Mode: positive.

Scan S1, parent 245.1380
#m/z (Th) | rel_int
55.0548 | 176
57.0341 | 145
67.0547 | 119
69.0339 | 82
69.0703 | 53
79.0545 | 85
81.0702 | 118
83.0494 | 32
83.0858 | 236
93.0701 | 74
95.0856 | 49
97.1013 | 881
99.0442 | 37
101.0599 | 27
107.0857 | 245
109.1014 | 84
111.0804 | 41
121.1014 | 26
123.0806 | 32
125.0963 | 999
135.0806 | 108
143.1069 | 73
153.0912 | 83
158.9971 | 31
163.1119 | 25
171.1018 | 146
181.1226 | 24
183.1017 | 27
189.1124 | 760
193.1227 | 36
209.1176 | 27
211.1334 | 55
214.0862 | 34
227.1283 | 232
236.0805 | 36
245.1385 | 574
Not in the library, but it fragments like Diethyl 2-methyl-3-oxosuccinate (CCOC(=O)C(=O)C(C)C(=O)OCC) offset by +42.0470 = +C3H6. Ion C12H21O5+, neutral C12H20O5. Treat the relationship as a lead only. RT 150 s.
Fragment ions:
- 55.0548 C4H7+
- 57.0341 C3H5O+
- 67.0547 C5H7+
- 69.0339 C4H5O+
- 69.0703 C5H9+
- 79.0545 C6H7+
- 81.0702 C6H9+
- 83.0858 C6H11+
- 93.0701 C7H9+
- 97.1013 C7H13+
- 107.0857 C8H11+
- 109.1014 C8H13+
- 111.0804 C7H11O+
- 153.0912 C9H13O2+ (C3H8O3 lost)
- 171.1018 C9H15O3+ (C3H6O2 lost)
- 189.1124 C9H17O4+ (C3H4O lost)
- 245.1385 C12H21O5+ precursor

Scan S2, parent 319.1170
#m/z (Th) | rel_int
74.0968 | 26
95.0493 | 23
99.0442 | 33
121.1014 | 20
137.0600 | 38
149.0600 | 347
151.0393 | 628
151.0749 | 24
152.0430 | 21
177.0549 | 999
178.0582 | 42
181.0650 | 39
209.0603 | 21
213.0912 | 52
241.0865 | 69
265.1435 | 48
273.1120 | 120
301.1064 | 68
Likely formula C17H18O6 ([M+H]+, ion C17H19O6+). RT 150 s.
Structure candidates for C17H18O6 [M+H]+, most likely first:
- COc1cc(C(=O)C(CO)c2ccc(O)c(OC)c2)ccc1O (41%)
- Erone, COc1cc(C(=O)C(CO)Oc2ccccc2OC)ccc1O (18%)
- COc1ccc(C(=O)C(O)Cc2ccc(O)c(OC)c2)c(O)c1 (7%)
- COc1ccc(O)c(C(=O)C(CO)c2ccc(OC)c(O)c2)c1 (4%)
- other (30%)
Fragment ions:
- 149.0600 C9H9O2+
- 151.0393 C8H7O3+
- 177.0549 C10H9O3+
- 213.0912 C14H13O2+
- 241.0865 C15H13O3+ (C2H6O3 lost)
- 273.1120 C16H17O4+ (CH2O2 lost)
- 301.1064 C17H17O5+ (H2O lost)

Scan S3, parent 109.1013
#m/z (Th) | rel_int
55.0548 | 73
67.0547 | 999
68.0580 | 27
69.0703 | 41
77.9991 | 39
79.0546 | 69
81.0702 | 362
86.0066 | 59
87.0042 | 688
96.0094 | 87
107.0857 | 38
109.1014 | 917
Ion formula C8H13+; adduct and structure open. RT 148 s.
Fragment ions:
- 55.0548 C4H7+ (C4H6 lost)
- 67.0547 C5H7+ (C3H6 lost)
- 69.0703 C5H9+ (C3H4 lost)
- 79.0546 C6H7+ (C2H6 lost)
- 81.0702 C6H9+ (C2H4 lost)
- 109.1014 C8H13+ precursor

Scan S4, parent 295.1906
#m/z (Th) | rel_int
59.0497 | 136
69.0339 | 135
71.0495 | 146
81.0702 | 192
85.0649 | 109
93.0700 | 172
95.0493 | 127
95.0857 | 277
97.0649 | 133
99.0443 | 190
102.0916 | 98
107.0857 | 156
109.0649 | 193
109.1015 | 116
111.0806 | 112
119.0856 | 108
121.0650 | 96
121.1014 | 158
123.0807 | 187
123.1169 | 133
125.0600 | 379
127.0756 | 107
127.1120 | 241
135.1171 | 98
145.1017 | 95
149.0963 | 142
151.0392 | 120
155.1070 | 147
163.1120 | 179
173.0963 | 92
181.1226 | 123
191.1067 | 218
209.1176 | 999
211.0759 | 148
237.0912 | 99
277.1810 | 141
Likely formula C17H26O4 ([M+H]+, ion C17H27O4+). RT 146 s.
Fragment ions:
- 59.0497 C3H7O+
- 69.0339 C4H5O+
- 71.0495 C4H7O+
- 81.0702 C6H9+
- 85.0649 C5H9O+
- 93.0700 C7H9+
- 95.0493 C6H7O+
- 95.0857 C7H11+
- 97.0649 C6H9O+
- 99.0443 C5H7O2+
- 107.0857 C8H11+
- 109.0649 C7H9O+
- 109.1015 C8H13+
- 111.0806 C7H11O+
- 119.0856 C9H11+
- 121.0650 C8H9O+
- 123.1169 C9H15+
- 125.0600 C7H9O2+
- 127.0756 C7H11O2+
- 127.1120 C8H15O+
- 135.1171 C10H15+
- 145.1017 C11H13+
- 149.0963 C10H13O+
- 151.0392 C8H7O3+
- 155.1070 C9H15O2+
- 163.1120 C11H15O+
- 181.1226 C11H17O2+
- 191.1067 C12H15O2+
- 209.1176 C12H17O3+ (C5H10O lost)
- 277.1810 C17H25O3+ (H2O lost)

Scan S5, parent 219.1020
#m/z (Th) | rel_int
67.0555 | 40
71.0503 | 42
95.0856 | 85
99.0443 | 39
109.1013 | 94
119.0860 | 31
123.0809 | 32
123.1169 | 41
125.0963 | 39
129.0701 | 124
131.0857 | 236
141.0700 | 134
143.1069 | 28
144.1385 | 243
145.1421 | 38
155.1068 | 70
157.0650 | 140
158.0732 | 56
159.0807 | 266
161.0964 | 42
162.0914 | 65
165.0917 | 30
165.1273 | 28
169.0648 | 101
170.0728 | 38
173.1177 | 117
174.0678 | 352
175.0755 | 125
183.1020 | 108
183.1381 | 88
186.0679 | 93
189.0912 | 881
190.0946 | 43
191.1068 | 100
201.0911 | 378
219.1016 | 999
Ion formula C13H15O3+; adduct and structure open. RT 150 s.
Fragment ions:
- 95.0856 C7H11+
- 99.0443 C5H7O2+
- 129.0701 C10H9+ (C3H6O3 lost)
- 131.0857 C10H11+ (C3H4O3 lost)
- 141.0700 C11H9+ (C2H6O3 lost)
- 157.0650 C11H9O+ (C2H6O2 lost)
- 159.0807 C11H11O+ (C2H4O2 lost)
- 161.0964 C11H13O+ (C2H2O2 lost)
- 169.0648 C12H9O+ (CH6O2 lost)
- 174.0678 C11H10O2+•
- 175.0755 C11H11O2+ (C2H4O lost)
- 186.0679 C12H10O2+•
- 189.0912 C12H13O2+ (CH2O lost)
- 191.1068 C12H15O2+ (CO lost)
- 201.0911 C13H13O2+ (H2O lost)
- 219.1016 C13H15O3+ precursor

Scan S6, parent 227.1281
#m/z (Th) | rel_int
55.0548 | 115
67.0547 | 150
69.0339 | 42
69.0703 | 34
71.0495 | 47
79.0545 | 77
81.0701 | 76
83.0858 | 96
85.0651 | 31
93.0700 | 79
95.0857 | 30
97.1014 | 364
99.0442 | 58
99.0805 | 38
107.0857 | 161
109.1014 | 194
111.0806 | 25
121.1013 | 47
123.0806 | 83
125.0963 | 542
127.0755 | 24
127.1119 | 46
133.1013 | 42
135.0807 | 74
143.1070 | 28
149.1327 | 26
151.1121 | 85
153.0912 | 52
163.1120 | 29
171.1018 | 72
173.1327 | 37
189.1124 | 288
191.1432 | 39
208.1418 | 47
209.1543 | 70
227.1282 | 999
Ion formula C12H19O4+; adduct and structure open. RT 158 s.
Fragment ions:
- 55.0548 C4H7+
- 67.0547 C5H7+
- 69.0339 C4H5O+
- 69.0703 C5H9+
- 71.0495 C4H7O+
- 79.0545 C6H7+
- 81.0701 C6H9+
- 83.0858 C6H11+
- 85.0651 C5H9O+
- 93.0700 C7H9+
- 95.0857 C7H11+
- 97.1014 C7H13+
- 99.0442 C5H7O2+
- 99.0805 C6H11O+
- 107.0857 C8H11+
- 109.1014 C8H13+
- 111.0806 C7H11O+
- 127.0755 C7H11O2+
- 127.1119 C8H15O+
- 143.1070 C8H15O2+ (C4H4O2 lost)
- 149.1327 C11H17+ (CH2O4 lost)
- 151.1121 C10H15O+ (C2H4O3 lost)
- 153.0912 C9H13O2+ (C3H6O2 lost)
- 163.1120 C11H15O+ (CH2O2 + H2O lost)
- 171.1018 C9H15O3+ (C3H4O lost)
- 189.1124 C9H17O4+ (C3H2 lost)
- 227.1282 C12H19O4+ precursor

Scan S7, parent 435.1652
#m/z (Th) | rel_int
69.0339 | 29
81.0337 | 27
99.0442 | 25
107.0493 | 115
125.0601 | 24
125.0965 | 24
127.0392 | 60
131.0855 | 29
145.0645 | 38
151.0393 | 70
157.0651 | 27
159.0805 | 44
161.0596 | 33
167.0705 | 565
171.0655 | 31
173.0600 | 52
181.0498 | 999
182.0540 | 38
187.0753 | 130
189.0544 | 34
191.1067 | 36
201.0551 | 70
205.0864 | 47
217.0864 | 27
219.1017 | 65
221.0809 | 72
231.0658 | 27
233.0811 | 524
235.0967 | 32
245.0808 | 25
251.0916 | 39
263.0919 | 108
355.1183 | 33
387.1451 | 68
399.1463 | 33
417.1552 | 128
Likely formula C22H26O9 ([M+H]+, ion C22H27O9+). Likely class: Furanoid lignans. RT 149 s.
Structure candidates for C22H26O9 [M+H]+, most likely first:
- Ciwujiatone, COc1cc(C(=O)C2COC(c3cc(OC)c(O)c(OC)c3)C2CO)cc(OC)c1O (45%)
- COc1cc(C2OCC3C2COC3(O)c2cc(OC)c(O)c(OC)c2)cc(OC)c1O (in silico) (3%)
- other (52%)
Fragment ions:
- 107.0493 C7H7O+
- 127.0392 C6H7O3+
- 151.0393 C8H7O3+
- 159.0805 C11H11O+
- 167.0705 C9H11O3+
- 173.0600 C11H9O2+
- 181.0498 C9H9O4+
- 187.0753 C12H11O2+
- 201.0551 C12H9O3+
- 205.0864 C12H13O3+
- 219.1017 C13H15O3+
- 221.0809 C12H13O4+
- 233.0811 C13H13O4+
- 263.0919 C14H15O5+
- 387.1451 C21H23O7+ (CH4O2 lost)
- 417.1552 C22H25O8+ (H2O lost)

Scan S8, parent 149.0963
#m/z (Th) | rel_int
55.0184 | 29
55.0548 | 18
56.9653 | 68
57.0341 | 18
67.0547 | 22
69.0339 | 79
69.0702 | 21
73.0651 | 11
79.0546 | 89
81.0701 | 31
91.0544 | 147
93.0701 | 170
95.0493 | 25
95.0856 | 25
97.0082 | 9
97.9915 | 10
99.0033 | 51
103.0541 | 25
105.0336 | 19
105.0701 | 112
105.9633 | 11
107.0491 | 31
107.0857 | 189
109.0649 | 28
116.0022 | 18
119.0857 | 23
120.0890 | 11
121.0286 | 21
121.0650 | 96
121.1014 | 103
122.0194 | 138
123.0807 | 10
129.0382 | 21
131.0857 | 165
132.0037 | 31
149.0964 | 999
Ion formula C10H13O+; adduct and structure open. RT 142 s.
Fragment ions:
- 55.0184 C3H3O+ (C7H10 lost)
- 55.0548 C4H7+ (C6H6O lost)
- 57.0341 C3H5O+ (C7H8 lost)
- 67.0547 C5H7+ (C5H6O lost)
- 69.0339 C4H5O+ (C6H8 lost)
- 69.0702 C5H9+ (C5H4O lost)
- 73.0651 C4H9O+ (C6H4 lost)
- 79.0546 C6H7+ (C4H6O lost)
- 81.0701 C6H9+ (C4H4O lost)
- 91.0544 C7H7+ (C3H6O lost)
- 93.0701 C7H9+ (C3H4O lost)
- 95.0493 C6H7O+ (C4H6 lost)
- 95.0856 C7H11+ (C3H2O lost)
- 103.0541 C8H7+ (C2H6O lost)
- 105.0336 C7H5O+ (C3H8 lost)
- 105.0701 C8H9+ (C2H4O lost)
- 107.0491 C7H7O+ (C3H6 lost)
- 107.0857 C8H11+ (C2H2O lost)
- 109.0649 C7H9O+ (C3H4 lost)
- 119.0857 C9H11+ (CH2O lost)
- 121.0650 C8H9O+ (C2H4 lost)
- 131.0857 C10H11+ (H2O lost)
- 149.0964 C10H13O+ precursor

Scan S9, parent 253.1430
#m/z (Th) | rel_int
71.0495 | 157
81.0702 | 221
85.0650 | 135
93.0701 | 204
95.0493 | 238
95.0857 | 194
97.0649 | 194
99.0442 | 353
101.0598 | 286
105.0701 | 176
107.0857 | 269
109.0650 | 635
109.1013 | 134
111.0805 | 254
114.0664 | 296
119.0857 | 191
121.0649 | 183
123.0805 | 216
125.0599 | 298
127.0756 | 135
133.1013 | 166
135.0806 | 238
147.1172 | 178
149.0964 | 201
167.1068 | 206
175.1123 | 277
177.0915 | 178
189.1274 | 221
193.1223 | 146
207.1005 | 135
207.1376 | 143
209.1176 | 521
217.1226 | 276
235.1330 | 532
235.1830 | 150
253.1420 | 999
No confident match or formula. RT 157 s.

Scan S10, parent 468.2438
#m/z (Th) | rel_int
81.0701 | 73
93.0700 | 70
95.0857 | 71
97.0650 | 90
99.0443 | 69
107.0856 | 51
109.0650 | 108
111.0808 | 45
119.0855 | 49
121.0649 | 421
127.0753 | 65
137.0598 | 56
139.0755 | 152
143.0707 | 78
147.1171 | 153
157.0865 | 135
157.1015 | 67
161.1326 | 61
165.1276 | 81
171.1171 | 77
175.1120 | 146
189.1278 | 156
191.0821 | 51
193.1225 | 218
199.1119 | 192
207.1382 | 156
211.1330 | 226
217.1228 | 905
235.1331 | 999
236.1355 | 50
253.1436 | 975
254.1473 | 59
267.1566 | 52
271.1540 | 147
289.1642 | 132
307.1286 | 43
Likely formula C20H34O11 ([M+NH4]+, ion C20H38NO11+). RT 151 s.
Fragment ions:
- 81.0701 C6H9+
- 93.0700 C7H9+
- 95.0857 C7H11+
- 97.0650 C6H9O+
- 99.0443 C5H7O2+
- 107.0856 C8H11+
- 109.0650 C7H9O+
- 111.0808 C7H11O+
- 119.0855 C9H11+
- 121.0649 C8H9O+
- 127.0753 C7H11O2+
- 137.0598 C8H9O2+
- 139.0755 C8H11O2+
- 143.0707 C7H11O3+
- 147.1171 C11H15+
- 157.0865 C8H13O3+
- 157.1015 C12H13+
- 161.1326 C12H17+
- 165.1276 C11H17O+
- 171.1171 C13H15+
- 175.1120 C12H15O+
- 189.1278 C13H17O+
- 193.1225 C12H17O2+
- 199.1119 C14H15O+
- 207.1382 C13H19O2+
- 211.1330 C12H19O3+
- 217.1228 C14H17O2+
- 235.1331 C14H19O3+
- 253.1436 C14H21O4+
- 271.1540 C14H23O5+
- 289.1642 C14H25O6+

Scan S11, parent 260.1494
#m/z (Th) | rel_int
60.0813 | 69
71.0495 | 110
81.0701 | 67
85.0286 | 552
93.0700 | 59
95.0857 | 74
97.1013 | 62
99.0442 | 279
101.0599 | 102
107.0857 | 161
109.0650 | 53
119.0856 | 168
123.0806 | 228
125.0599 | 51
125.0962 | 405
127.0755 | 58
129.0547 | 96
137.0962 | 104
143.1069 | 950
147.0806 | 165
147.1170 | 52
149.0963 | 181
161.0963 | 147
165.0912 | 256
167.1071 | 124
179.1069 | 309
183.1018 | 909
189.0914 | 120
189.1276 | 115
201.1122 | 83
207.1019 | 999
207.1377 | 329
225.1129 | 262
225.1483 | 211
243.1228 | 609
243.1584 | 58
CAR 5:1;O, C12H21NO5, [M+H]+; acylcarnitine by its class-specific fragments. RT 144 s.
Fragment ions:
- 60.0813 C3H10N+
- 71.0495 C4H7O+
- 81.0701 C6H9+
- 85.0286 C4H5O2+
- 93.0700 C7H9+
- 95.0857 C7H11+
- 97.1013 C7H13+
- 99.0442 C5H7O2+
- 101.0599 C5H9O2+
- 107.0857 C8H11+
- 109.0650 C7H9O+
- 119.0856 C9H11+
- 125.0599 C7H9O2+
- 127.0755 C7H11O2+
- 129.0547 C6H9O3+
- 137.0962 C9H13O+
- 143.1069 C8H15O2+
- 147.0806 C10H11O+
- 147.1170 C11H15+
- 149.0963 C10H13O+
- 161.0963 C11H13O+ (CH9NO4 lost)
- 165.0912 C10H13O2+ (C2H9NO3 lost)
- 167.1071 C10H15O2+ (C2H7NO3 lost)
- 179.1069 C11H15O2+ (CH7NO3 lost)
- 183.1018 C10H15O3+ (C2H7NO2 lost)
- 189.0914 C12H13O2+ (H9NO3 lost)
- 201.1122 C10H17O4+ (C2H5NO lost)
- 207.1019 C12H15O3+ (2 H2O + NH3 lost)
- 225.1129 C12H17O4+ (H2O + NH3 lost)
- 243.1228 C12H19O5+ (NH3 lost)

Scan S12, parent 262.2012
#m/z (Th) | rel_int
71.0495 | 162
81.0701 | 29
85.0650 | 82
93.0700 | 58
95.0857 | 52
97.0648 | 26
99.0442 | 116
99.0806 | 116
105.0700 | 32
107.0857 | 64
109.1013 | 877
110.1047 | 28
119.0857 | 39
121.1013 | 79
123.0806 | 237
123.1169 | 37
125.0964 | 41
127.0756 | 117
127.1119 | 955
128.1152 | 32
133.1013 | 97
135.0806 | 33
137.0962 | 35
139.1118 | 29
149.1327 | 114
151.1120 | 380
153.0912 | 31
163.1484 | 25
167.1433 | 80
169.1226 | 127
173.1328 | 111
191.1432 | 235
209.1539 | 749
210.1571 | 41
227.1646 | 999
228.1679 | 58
Likely formula C13H24O4 ([M+NH4]+, ion C13H28NO4+). RT 147 s.
Structure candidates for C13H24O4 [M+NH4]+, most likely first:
- CC(=O)CCC(O)C1(C)CCC(C(C)(C)O)O1 (11%)
- other (89%)
Fragment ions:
- 71.0495 C4H7O+
- 85.0650 C5H9O+
- 93.0700 C7H9+
- 95.0857 C7H11+
- 99.0442 C5H7O2+
- 99.0806 C6H11O+
- 107.0857 C8H11+
- 109.1013 C8H13+
- 127.0756 C7H11O2+
- 127.1119 C8H15O+
- 149.1327 C11H17+
- 151.1120 C10H15O+
- 167.1433 C11H19O+ (C2H9NO3 lost)
- 169.1226 C10H17O2+ (C3H11NO2 lost)
- 173.1328 C13H17+ (H11NO4 lost)
- 191.1432 C13H19O+ (H9NO3 lost)
- 209.1539 C13H21O2+ (2 H2O + NH3 lost)
- 227.1646 C13H23O3+ (H2O + NH3 lost)

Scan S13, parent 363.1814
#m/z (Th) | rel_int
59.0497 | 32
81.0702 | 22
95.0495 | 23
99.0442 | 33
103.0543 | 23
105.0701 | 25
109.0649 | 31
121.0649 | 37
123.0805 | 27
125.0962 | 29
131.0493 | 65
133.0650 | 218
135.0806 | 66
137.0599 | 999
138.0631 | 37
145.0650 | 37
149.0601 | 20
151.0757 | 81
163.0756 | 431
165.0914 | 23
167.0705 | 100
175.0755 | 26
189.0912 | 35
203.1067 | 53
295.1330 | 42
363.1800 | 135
Ion formula C20H27O6+; adduct and structure open. RT 156 s.
Fragment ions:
- 131.0493 C9H7O+
- 133.0650 C9H9O+
- 137.0599 C8H9O2+
- 151.0757 C9H11O2+
- 163.0756 C10H11O2+
- 167.0705 C9H11O3+
- 203.1067 C13H15O2+
- 295.1330 C19H19O3+ (CH8O3 lost)
- 363.1800 C20H27O6+ precursor

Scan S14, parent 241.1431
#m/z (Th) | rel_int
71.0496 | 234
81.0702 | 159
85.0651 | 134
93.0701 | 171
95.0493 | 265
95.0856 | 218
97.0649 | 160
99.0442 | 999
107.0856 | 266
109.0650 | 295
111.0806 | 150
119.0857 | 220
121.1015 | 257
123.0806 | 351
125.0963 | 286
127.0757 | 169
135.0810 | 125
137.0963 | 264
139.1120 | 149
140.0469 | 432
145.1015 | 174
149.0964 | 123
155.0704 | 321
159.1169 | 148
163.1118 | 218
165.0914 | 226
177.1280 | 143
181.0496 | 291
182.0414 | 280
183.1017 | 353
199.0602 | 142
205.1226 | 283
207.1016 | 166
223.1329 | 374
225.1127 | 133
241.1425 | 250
Ion formula C13H21O4+; adduct and structure open. RT 151 s.
Structure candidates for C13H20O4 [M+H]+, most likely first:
- tridecane-2,5,8,11-tetrone, CCC(=O)CCC(=O)CCC(=O)CCC(C)=O (10%)
- tridecane-2,5,8,12-tetrone, CC(=O)CCCC(=O)CCC(=O)CCC(C)=O (6%)
- tridecane-2,5,9,12-tetrone, CC(=O)CCC(=O)CCCC(=O)CCC(C)=O (6%)
- other (78%)
Fragment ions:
- 71.0496 C4H7O+
- 81.0702 C6H9+
- 85.0651 C5H9O+
- 93.0701 C7H9+
- 95.0493 C6H7O+
- 95.0856 C7H11+
- 97.0649 C6H9O+
- 99.0442 C5H7O2+
- 107.0856 C8H11+
- 109.0650 C7H9O+
- 111.0806 C7H11O+
- 119.0857 C9H11+
- 127.0757 C7H11O2+
- 137.0963 C9H13O+
- 139.1120 C9H15O+
- 140.0469 C7H8O3+•
- 145.1015 C11H13+ (C2H8O4 lost)
- 149.0964 C10H13O+ (C3H8O3 lost)
- 155.0704 C8H11O3+ (C5H10O lost)
- 159.1169 C12H15+ (CH6O4 lost)
- 163.1118 C11H15O+ (C2H6O3 lost)
- 165.0914 C10H13O2+ (C3H8O2 lost)
- 177.1280 C12H17O+ (CH2O2 + H2O lost)
- 183.1017 C10H15O3+ (C3H6O lost)
- 205.1226 C13H17O2+ (2 H2O lost)
- 207.1016 C12H15O3+ (CH6O lost)
- 223.1329 C13H19O3+ (H2O lost)
- 225.1127 C12H17O4+ (CH4 lost)
- 241.1425 C13H21O4+ precursor

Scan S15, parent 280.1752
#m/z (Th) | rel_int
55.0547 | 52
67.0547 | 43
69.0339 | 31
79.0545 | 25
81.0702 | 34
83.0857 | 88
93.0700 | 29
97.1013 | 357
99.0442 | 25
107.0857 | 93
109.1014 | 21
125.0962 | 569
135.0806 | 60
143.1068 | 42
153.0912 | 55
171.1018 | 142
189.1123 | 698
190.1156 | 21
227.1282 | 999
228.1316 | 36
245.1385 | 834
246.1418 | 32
Likely formula C12H22O6 ([M+NH4]+, ion C12H26NO6+). RT 158 s.
Fragment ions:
- 55.0547 C4H7+
- 67.0547 C5H7+
- 83.0857 C6H11+
- 97.1013 C7H13+
- 107.0857 C8H11+
- 143.1068 C8H15O2+
- 153.0912 C9H13O2+
- 171.1018 C9H15O3+
- 189.1123 C9H17O4+ (C3H9NO2 lost)
- 227.1282 C12H19O4+ (2 H2O + NH3 lost)
- 245.1385 C12H21O5+ (H2O + NH3 lost)

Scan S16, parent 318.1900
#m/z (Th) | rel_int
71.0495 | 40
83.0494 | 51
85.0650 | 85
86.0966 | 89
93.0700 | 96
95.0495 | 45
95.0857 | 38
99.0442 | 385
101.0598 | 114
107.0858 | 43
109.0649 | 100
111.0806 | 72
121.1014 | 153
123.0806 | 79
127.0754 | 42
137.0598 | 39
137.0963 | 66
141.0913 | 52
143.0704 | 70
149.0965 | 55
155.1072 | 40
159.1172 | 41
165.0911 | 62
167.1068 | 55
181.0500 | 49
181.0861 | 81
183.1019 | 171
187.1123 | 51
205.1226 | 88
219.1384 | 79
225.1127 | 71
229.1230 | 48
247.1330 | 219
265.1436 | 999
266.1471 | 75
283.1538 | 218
Likely formula C15H24O6 ([M+NH4]+, ion C15H28NO6+). RT 144 s.
Fragment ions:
- 71.0495 C4H7O+
- 83.0494 C5H7O+
- 85.0650 C5H9O+
- 93.0700 C7H9+
- 95.0495 C6H7O+
- 99.0442 C5H7O2+
- 101.0598 C5H9O2+
- 107.0858 C8H11+
- 109.0649 C7H9O+
- 111.0806 C7H11O+
- 127.0754 C7H11O2+
- 137.0963 C9H13O+
- 141.0913 C8H13O2+
- 143.0704 C7H11O3+
- 149.0965 C10H13O+
- 155.1072 C9H15O2+
- 159.1172 C12H15+
- 165.0911 C10H13O2+
- 167.1068 C10H15O2+
- 183.1019 C10H15O3+
- 187.1123 C13H15O+
- 205.1226 C13H17O2+
- 219.1384 C14H19O2+ (CH9NO4 lost)
- 225.1127 C12H17O4+ (C3H11NO2 lost)
- 229.1230 C15H17O2+ (H11NO4 lost)
- 247.1330 C15H19O3+ (H9NO3 lost)
- 265.1436 C15H21O4+ (2 H2O + NH3 lost)
- 283.1538 C15H23O5+ (H2O + NH3 lost)

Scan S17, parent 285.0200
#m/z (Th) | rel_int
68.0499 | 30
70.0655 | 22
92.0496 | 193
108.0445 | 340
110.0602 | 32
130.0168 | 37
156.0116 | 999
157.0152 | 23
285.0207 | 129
C10H9ClN4O2S, seen as [M+H]+. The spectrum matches Sulfachloropyridazine, Nc1ccc(S(=O)(=O)Nc2ccc(Cl)nn2)cc1 (MSI level 2). The spectrum does not separate it from Sulfaclozine (Nc1ccc(S(=O)(=O)Nc2cncc(Cl)n2)cc1). RT 146 s.
Fragment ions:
- 68.0499 C4H6N+
- 92.0496 C6H6N+
- 108.0445 C6H6NO+
- 110.0602 C6H8NO+
- 130.0168 C4H5ClN3+
- 156.0116 C6H6NO2S+
- 285.0207 C10H10ClN4O2S+ precursor

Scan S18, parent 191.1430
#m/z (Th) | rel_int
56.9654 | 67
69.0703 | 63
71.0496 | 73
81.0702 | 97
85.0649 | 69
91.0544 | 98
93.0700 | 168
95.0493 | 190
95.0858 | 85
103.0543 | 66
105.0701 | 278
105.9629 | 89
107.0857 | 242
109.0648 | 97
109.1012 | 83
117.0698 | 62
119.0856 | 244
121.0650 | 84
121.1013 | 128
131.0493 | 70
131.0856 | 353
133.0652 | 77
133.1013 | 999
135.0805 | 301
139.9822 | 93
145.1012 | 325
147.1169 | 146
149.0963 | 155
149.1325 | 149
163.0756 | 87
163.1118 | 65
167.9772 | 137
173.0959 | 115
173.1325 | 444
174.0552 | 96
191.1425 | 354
Ion formula C13H19O+; adduct and structure open. RT 141 s.
Fragment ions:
- 69.0703 C5H9+
- 71.0496 C4H7O+
- 81.0702 C6H9+
- 85.0649 C5H9O+
- 91.0544 C7H7+
- 93.0700 C7H9+ (C6H10O lost)
- 95.0493 C6H7O+ (C7H12 lost)
- 95.0858 C7H11+ (C6H8O lost)
- 103.0543 C8H7+ (C5H12O lost)
- 105.0701 C8H9+ (C5H10O lost)
- 107.0857 C8H11+ (C5H8O lost)
- 109.0648 C7H9O+ (C6H10 lost)
- 109.1012 C8H13+ (C5H6O lost)
- 117.0698 C9H9+ (C4H10O lost)
- 119.0856 C9H11+ (C4H8O lost)
- 121.0650 C8H9O+ (C5H10 lost)
- 131.0856 C10H11+ (C3H8O lost)
- 133.0652 C9H9O+ (C4H10 lost)
- 145.1012 C11H13+ (C2H6O lost)
- 147.1169 C11H15+ (C2H4O lost)
- 149.0963 C10H13O+ (C3H6 lost)
- 149.1325 C11H17+ (C2H2O lost)
- 163.1118 C11H15O+ (C2H4 lost)
- 173.1325 C13H17+ (H2O lost)
- 191.1425 C13H19O+ precursor

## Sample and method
Species: Homo sapiens
Instrument: Q Exactive
Run details: clinical group: healthy; material: oral cavity; extract: ethanol-water (9:1); method: C18 positive ESI, Q Exactive
Data set: Amerindians UrbanizationGradient
Accession: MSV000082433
